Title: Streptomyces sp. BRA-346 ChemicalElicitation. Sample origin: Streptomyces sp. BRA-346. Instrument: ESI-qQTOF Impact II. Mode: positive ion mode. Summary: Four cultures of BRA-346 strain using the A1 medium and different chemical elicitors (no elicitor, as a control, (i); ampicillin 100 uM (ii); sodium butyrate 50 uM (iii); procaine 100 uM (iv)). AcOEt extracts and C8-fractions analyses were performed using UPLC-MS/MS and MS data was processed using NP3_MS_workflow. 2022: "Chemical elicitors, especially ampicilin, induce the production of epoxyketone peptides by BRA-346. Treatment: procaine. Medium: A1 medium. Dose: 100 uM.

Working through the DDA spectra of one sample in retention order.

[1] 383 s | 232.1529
106.049 : 999 = C3H8NO3+
109.101 : 904 = C8H13+
174.036 : 818
134.018 : 224
67.054 : 129 = C5H7+
103.053 : 126 = C8H7+
147.025 : 124
88.039 : 88 = C3H6NO2+
91.054 : 73 = C7H7+
60.044 : 70 = C2H6NO+
Best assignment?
Ion formula C11H22NO4+; adduct and structure open.

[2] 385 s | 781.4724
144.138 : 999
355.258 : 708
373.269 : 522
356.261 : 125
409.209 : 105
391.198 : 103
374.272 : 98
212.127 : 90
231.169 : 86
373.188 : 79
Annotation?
Not annotated.

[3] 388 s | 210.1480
111.043 : 999 = C6H7O2+
100.112 : 138 = C6H14N+
167.063 : 137
112.047 : 42
83.085 : 37
110.060 : 34
What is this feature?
C12H20NO2+; most likely C12H19NO2 as [M+H]+. No structure assigned.
Candidates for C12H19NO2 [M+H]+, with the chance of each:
- [5-[(cyclohexylamino)methyl]furan-2-yl]methanol, OCc1ccc(CNC2CCCCC2)o1, p=0.38
- not listed, p=0.62

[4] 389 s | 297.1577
132.080 : 999 = C9H10N+
120.080 : 886 = C8H10N+
144.080 : 872 = C10H10N+
182.059 : 872 = C12H8NO+
150.091 : 731 = C9H12NO+
154.065 : 612 = C11H8N+
91.054 : 484 = C7H7+
297.157 : 331 = precursor
130.065 : 321 = C9H8N+
143.072 : 225 = C10H9N+•
Identity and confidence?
C18H21N2O2+; most likely C18H20N2O2 as [M+H]+. No structure assigned.

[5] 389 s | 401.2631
152.106 : 999 = C9H14NO+
383.254 : 424 = C20H35N2O5+
84.080 : 292 = C5H10N+
109.101 : 250 = C8H13+
134.096 : 234 = C9H12N+
122.096 : 220 = C8H12N+
170.116 : 158 = C9H16NO2+
365.241 : 122 = C20H33N2O4+
114.054 : 102 = C5H8NO2+
204.122 : 88 = C9H18NO4+
Best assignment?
C20H37N2O6+; most likely C20H36N2O6 as [M+H]+. No structure assigned. Class: Carboxylic acids and derivatives.
Candidates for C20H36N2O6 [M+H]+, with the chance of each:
- C=C(C)CC(NC(=O)C(CO)NC(=O)CCCCC(C)C)C(O)C1(CO)CO1 (in silico), p=0.19
- not listed, p=0.81

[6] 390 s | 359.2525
341.243 : 999 = C18H33N2O4+
215.138 : 296 = C10H19N2O3+
109.102 : 210 = C8H13+
128.107 : 196 = C7H14NO+
110.096 : 156 = C7H12N+
342.251 : 97
197.127 : 90 = C10H17N2O2+
127.085 : 78 = C6H11N2O+
111.080 : 74 = C7H11O+
105.070 : 63 = C8H9+
What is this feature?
C18H35N2O5+; most likely C18H34N2O5 as [M+H]+. No structure assigned.

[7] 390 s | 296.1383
144.080 : 999 = C10H10N+
120.080 : 784 = C8H10N+
182.059 : 631 = C12H8NO+
132.080 : 610 = C9H10N+
296.138 : 583 = precursor
154.065 : 556 = C11H8N+
150.091 : 439 = C9H12NO+
91.054 : 406 = C7H7+
130.065 : 310 = C9H8N+
171.091 : 222 = C11H11N2+
Which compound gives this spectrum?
C17H18N3O2+; most likely C17H17N3O2 as [M+H]+. No structure assigned.
Candidates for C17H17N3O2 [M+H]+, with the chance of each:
- O=C1C2Cc3c([nH]c4ccccc34)CN2C(=O)C2CCCN12, p=0.45
- C=CCN1CC(=O)N2Cc3[nH]c4ccccc4c3CC2C1=O, p=0.13
- O=C1C2Cc3c([nH]c4ccccc34)CN2C(=O)CN1C1CC1, p=0.09
- Cc1[nH]c2ccccc2c1C=C1NC(=O)C2CCCN2C1=O, p=0.04
- not listed, p=0.29

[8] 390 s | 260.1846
98.060 : 999 = C5H8NO+
109.101 : 864 = C8H13+
116.070 : 382 = C5H10NO2+
134.080 : 205 = C5H12NO3+
67.054 : 91 = C5H7+
144.137 : 79 = C8H18NO+
86.059 : 75 = C4H8NO+
81.070 : 54 = C6H9+
127.111 : 50 = C8H15O+
57.070 : 46 = C4H9+
What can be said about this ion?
Ion formula C13H26NO4+; adduct and structure open.

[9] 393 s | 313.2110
100.075 : 999 = C5H10NO+
139.112 : 613 = C9H15O+
156.138 : 287 = C9H18NO+
140.070 : 250 = C7H10NO2+
130.087 : 157 = C6H12NO2+
158.081 : 140 = C7H12NO3+
111.117 : 111 = C8H15+
225.159 : 103 = C12H21N2O2+
271.004 : 90
60.044 : 77 = C2H6NO+
What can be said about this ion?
Ion formula C16H29N2O4+; adduct and structure open.

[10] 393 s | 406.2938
353.246 : 999 = C24H33O2+
388.283 : 486 = C24H38NO3+
371.256 : 288 = C24H35O3+
354.250 : 193
406.294 : 131 = precursor
335.236 : 130 = C24H31O+
135.080 : 128 = C9H11O+
245.153 : 113 = C16H21O2+
145.101 : 108 = C11H13+
389.285 : 97
Which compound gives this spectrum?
Ion formula C24H40NO4+; adduct and structure open. Class: Steroids and steroid derivatives.

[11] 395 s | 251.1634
233.153 : 999 = C15H21O2+
203.142 : 479 = C14H19O+
91.054 : 463 = C7H7+
215.143 : 450 = C15H19O+
187.147 : 414 = C14H19+
131.086 : 403 = C10H11+
105.070 : 279 = C8H9+
81.070 : 214 = C6H9+
145.101 : 194 = C11H13+
95.085 : 188 = C7H11+
Best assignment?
Level 3: related to the [M+H]+ ion of parthenolide, C=C1C(=O)OC2C1CCC(C)=CCCC1(C)OC21, with +H2 (+2.0157 Da). That gives C15H22O3 ([M+H]+). The scaffold is a hypothesis.

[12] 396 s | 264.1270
196.064 : 999 = C7H10N5S+
264.127 : 233 = precursor
148.061 : 157 = C6H6N5+
135.091 : 53 = C8H11N2+
164.015 : 52
197.066 : 51
179.038 : 39
69.071 : 36
205.169 : 31
121.051 : 27
What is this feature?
C12H18N5S+; most likely C12H17N5S as [M+H]+. No structure assigned. Class: Imidazopyrimidines.
Candidates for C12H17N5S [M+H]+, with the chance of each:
- CSc1nc(NCC=C(C)C)c2ncn(C)c2n1, p=0.48
- CSc1nc(NCC=C(C)C)c2c(ncn2C)n1, p=0.05
- CSc1nc(NCC=C(C)C)c2n[nH]c(C)c2n1, p=0.03
- CSc1nc(NCC=C(C)C)c2[nH]c(C)nc2n1 (in silico), p=0.03
- not listed, p=0.41
